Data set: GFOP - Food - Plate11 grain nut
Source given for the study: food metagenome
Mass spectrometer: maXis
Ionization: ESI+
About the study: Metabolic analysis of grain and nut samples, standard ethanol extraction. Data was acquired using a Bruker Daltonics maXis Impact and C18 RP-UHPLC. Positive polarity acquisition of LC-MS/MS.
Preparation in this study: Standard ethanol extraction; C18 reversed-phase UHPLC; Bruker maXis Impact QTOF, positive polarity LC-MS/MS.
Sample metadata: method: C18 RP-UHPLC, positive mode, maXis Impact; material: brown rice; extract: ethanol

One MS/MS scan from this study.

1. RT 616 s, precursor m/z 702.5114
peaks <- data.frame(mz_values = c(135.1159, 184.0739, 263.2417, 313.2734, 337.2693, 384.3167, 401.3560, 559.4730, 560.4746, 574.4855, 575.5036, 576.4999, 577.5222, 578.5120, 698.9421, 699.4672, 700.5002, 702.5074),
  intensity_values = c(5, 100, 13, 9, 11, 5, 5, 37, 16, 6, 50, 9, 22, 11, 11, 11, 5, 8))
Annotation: No annotation.
